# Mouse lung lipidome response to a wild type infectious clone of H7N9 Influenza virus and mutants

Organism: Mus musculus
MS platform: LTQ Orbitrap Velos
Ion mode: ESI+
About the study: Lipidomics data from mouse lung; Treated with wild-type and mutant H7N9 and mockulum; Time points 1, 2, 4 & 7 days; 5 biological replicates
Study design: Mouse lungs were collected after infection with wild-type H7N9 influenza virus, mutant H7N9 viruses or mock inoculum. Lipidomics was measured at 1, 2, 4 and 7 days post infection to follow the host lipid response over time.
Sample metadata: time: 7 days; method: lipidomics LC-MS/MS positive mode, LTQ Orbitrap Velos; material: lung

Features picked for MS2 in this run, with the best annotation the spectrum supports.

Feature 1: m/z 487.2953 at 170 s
strong (>30%): 375.170 [C21H28O4P+]
medium (5-30%): 319.108 [C17H20O4P+] 431.232 [C25H36O4P+ (C4H8 lost)]
Which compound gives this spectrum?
Ion C29H44O4P+, likely [M+H]+ of C29H43O4P; structure open. Class: Organic phosphoric acids and derivatives.
Chance of each structure for C29H43O4P [M+H]+: CC(C)(C)c1cc2c(c(C(C)(C)C)c1)OP(=O)(O)Oc1c(cc(C(C)(C)C)cc1C(C)(C)C)C2: 33%; CC(C)(C)c1ccc2c(C(C)(C)C)c1Cc1c(C(C)(C)C)ccc(c1C(C)(C)C)OP(=O)(O)O2: 4%; COP1(=O)Oc2c(cc(C(C)(C)C)cc2C(C)(C)C)-c2cc(C(C)(C)C)cc(C(C)(C)C)c2O1: 4%; CC(C)(C)c1cc2c(c(C(C)(C)C)c1)Cc1c(cc(C(C)(C)C)cc1C(C)(C)C)OP(=O)(O)O2: 4%; none of these: 55%

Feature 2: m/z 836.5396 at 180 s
strong (>30%): 651.531
medium (5-30%): 91.054 [C7H7+] 93.070 [C7H9+] 95.085 [C7H11+] 109.101 [C8H13+] 117.069 [C9H9+] 119.085 [C9H11+] 131.085 [C10H11+] 145.100 [C11H13+] 341.303 [C21H41O3+]
Annotation?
PS 40:6, C46H78NO10P, [M+H]+; phosphatidylserine by its class-specific fragments.

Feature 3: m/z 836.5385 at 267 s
strong (>30%): 651.531
medium (5-30%): 91.054 [C7H7+] 93.070 [C7H9+] 95.085 [C7H11+] 97.101 [C7H13+] 119.085 [C9H11+] 131.084 [C10H11+] 133.100 207.996 341.303 [C21H41O3+]
Which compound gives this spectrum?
PS 40:6, C46H78NO10P, [M+H]+; phosphatidylserine by its class-specific fragments.

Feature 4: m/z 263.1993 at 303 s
strong (>30%): 263.199 [C17H27O2+ (precursor)]
medium (5-30%): 121.101 [C9H13+] 135.116 [C10H15+] 149.132 [C11H17+] 161.132 [C12H17+] 193.121 [C12H17O2+ (C5H10 lost)] 203.178 [C15H23+ (C2H4O2 lost)] 207.137 [C13H19O2+ (C4H8 lost)] 227.178 [C17H23+ (2 H2O lost)] 245.189 [C17H25O+ (H2O lost)]
Which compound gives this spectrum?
Composition C17H27O2+; not identified further.

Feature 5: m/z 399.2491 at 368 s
strong (>30%): 199.072 [C6H16O5P+]
medium (5-30%): 98.984 [H4O4P+] 101.096 [C6H13O+] 111.044 143.010 [C2H8O5P+] 299.160 [C12H28O6P+]
weak (<5%): 101.059 124.999 [C2H6O4P+] 129.054 243.097 [C8H20O6P+]
What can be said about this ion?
Level 3: C18H39O7P | [M+H]+ | Tri(butoxyethyl)phosphate or isomer | CCCCOCCOP(=O)(OCCOCCCC)OCCOCCCC

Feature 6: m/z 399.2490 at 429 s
strong (>30%): 199.072 [C6H16O5P+]
medium (5-30%): 98.984 [H4O4P+] 101.096 [C6H13O+] 111.044 124.999 [C2H6O4P+] 143.010 [C2H8O5P+] 299.161 [C12H28O6P+]
weak (<5%): 101.059 129.054 213.053
Which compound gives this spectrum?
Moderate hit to Tri(butoxyethyl)phosphate, O(CCOCCCC)P(=O)(OCCOCCCC)OCCOCCCC; C18H39O7P as [M+H]+. The formula is firmer than the structure. Class: Organic acids and derivatives > Organic phosphoric acids and derivatives.

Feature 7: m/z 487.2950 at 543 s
strong (>30%): 375.171 [C21H28O4P+]
medium (5-30%): 319.108 [C17H20O4P+] 431.233 [C25H36O4P+ (C4H8 lost)]
Which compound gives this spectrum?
Ion C29H44O4P+, likely [M+H]+ of C29H43O4P; structure open. Class: Organic phosphoric acids and derivatives.
Chance of each structure for C29H43O4P [M+H]+: CC(C)(C)c1cc2c(c(C(C)(C)C)c1)OP(=O)(O)Oc1c(cc(C(C)(C)C)cc1C(C)(C)C)C2: 45%; CC(C)(C)c1ccc2c(C(C)(C)C)c1Cc1c(C(C)(C)C)ccc(c1C(C)(C)C)OP(=O)(O)O2: 4%; COP1(=O)Oc2c(cc(C(C)(C)C)cc2C(C)(C)C)-c2cc(C(C)(C)C)cc(C(C)(C)C)c2O1: 4%; CC(C)(C)c1cc2c(c(C(C)(C)C)c1)Cc1c(cc(C(C)(C)C)cc1C(C)(C)C)OP(=O)(O)O2: 4%; none of these: 43%

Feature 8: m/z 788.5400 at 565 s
strong (>30%): 184.073 603.530 [C39H71O4+]
medium (5-30%): 95.085 [C7H11+] 109.101 [C8H13+] 123.116 [C9H15+] 267.271 327.185 337.273 [C21H37O3+] 341.304 [C21H41O3+] 667.302
Identity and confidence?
[M+H]+ of PS 36:2, C42H78NO10P (rule-based lipid annotation).

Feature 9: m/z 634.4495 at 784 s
strong (>30%): 133.085 [C6H13O3+] 247.205 [C17H27O+] 291.231 [C19H31O2+]
medium (5-30%): 121.064 [C8H9O+] 147.080 [C10H11O+] 149.096 [C10H13O+] 165.090 [C10H13O2+] 177.112 [C8H17O4+] 209.116 [C12H17O3+] 273.220 [C19H29O+]
Which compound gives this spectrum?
Nonoxynol-9, CCCCCCCCCc1ccc(OCCOCCOCCOCCOCCOCCOCCOCCOCCO)cc1 or a close isomer (C33H60O10, [M+NH4]+).
Chance of each structure for C33H60O10 [M+NH4]+: Nonoxynol-9, CCCCCCCCCc1ccc(OCCOCCOCCOCCOCCOCCOCCOCCOCCO)cc1: 33%; CCC(C)CC(C)(CC)c1ccc(OCCOCCOCCOCCOCCOCCOCCOCCOCCO)cc1: 6%; CCC(C)CCC(CC)c1ccc(OCCOCCOCCOCCOCCOCCOCCOCCOCCO)cc1: 5%; CCCCCCC(C)(C)c1ccc(OCCOCCOCCOCCOCCOCCOCCOCCOCCO)cc1: 4%; none of these: 52%

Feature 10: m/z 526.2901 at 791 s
strong (>30%): 385.274 [C25H37O3+] 508.312
weak (<5%): 311.232 509.385
Annotation?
lysophosphatidylethanolamine; LPE 22:6; C27H44NO7P; [M+H]+. The chain is known only by its carbons and double bonds.

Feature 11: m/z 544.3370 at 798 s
strong (>30%): 104.107 [C5H14NO+] 184.072 [C5H15NO4P+]
medium (5-30%): 526.327 [C28H49NO6P+ (H2O lost)] 544.338 [C28H51NO7P+ (precursor)]
weak (<5%): 124.999 258.109
What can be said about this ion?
LPC 20:4, C28H50NO7P, [M+H]+; lysophosphatidylcholine by its class-specific fragments.

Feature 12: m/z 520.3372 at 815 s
strong (>30%): 104.107 [C5H14NO+] 184.072 [C5H15NO4P+]
medium (5-30%): 502.327 [C26H49NO6P+ (H2O lost)] 520.337 [C26H51NO7P+ (precursor)]
weak (<5%): 258.109 337.272
Which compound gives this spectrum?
Lipid: LPC 18:2 (C26H50NO7P, [M+H]+).

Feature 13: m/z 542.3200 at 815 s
strong (>30%): 104.107 [C5H14NO+] 483.246 [C23H41NaO7P+ (C3H9N lost)]
medium (5-30%): 146.981 [C2H5NaO4P+] 542.319 [C26H50NNaO7P+ (precursor)]
weak (<5%): 337.272
What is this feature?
Ion C26H50NNaO7P+, likely [M+Na]+ of C26H50NO7P; structure open. Class: Glycerophospholipids.

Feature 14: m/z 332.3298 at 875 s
strong (>30%): 119.085 [C9H11+] 332.330 [C23H42N+ (precursor)]
medium (5-30%): 212.236 [C14H30N+]
weak (<5%): 91.054 214.252 [C14H32N+]
Annotation?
Composition C23H42N+; not identified further. Class: Benzene and substituted derivatives.

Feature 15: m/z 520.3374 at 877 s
strong (>30%): 104.107 [C5H14NO+] 184.072 [C5H15NO4P+]
medium (5-30%): 502.327 [C26H49NO6P+ (H2O lost)] 520.337 [C26H51NO7P+ (precursor)]
weak (<5%): 258.109 337.272
Identity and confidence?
[M+H]+ of LPC 18:2, C26H50NO7P (rule-based lipid annotation).

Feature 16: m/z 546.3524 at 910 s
strong (>30%): 104.107 [C5H14NO+] 184.073 [C5H15NO4P+]
medium (5-30%): 528.343 [C28H51NO6P+ (H2O lost)] 546.354 [C28H53NO7P+ (precursor)]
weak (<5%): 258.109
What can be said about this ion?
Level 3: LPC 20:3 | C28H52NO7P | [M+H]+.

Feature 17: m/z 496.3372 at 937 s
strong (>30%): 104.107 [C5H14NO+] 184.072 [C5H15NO4P+]
medium (5-30%): 478.327 [C24H49NO6P+ (H2O lost)] 496.337 [C24H51NO7P+ (precursor)]
weak (<5%): 313.272
Which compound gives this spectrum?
[M+H]+ of LPC 16:0, C24H50NO7P (rule-based lipid annotation). The spectrum gives chain length, not branching or attachment site.

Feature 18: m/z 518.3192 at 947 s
strong (>30%): 104.107 [C5H14NO+] 459.246 [C21H41NaO7P+ (C3H9N lost)]
medium (5-30%): 146.981 [C2H5NaO4P+] 313.272 [C19H37O3+]
weak (<5%): 518.320 [C24H50NNaO7P+ (precursor)]
Best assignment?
Lipid LPC 16:0 (C24H50NO7P, [M+Na]+); chains and positions are not fixed.

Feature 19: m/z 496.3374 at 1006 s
strong (>30%): 104.107 [C5H14NO+] 184.072 [C5H15NO4P+]
medium (5-30%): 478.327 [C24H49NO6P+ (H2O lost)] 496.338 [C24H51NO7P+ (precursor)]
weak (<5%): 258.109 313.273
Identity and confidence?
LPC 16:0, C24H50NO7P, [M+H]+; lysophosphatidylcholine by its class-specific fragments.

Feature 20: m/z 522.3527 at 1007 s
strong (>30%): 104.107 [C5H14NO+] 184.072 [C5H15NO4P+]
medium (5-30%): 504.343 [C26H51NO6P+ (H2O lost)] 522.353 [C26H53NO7P+ (precursor)]
weak (<5%): 258.109 339.288
Annotation?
LPC 18:1, C26H52NO7P, [M+H]+; lysophosphatidylcholine by its class-specific fragments.
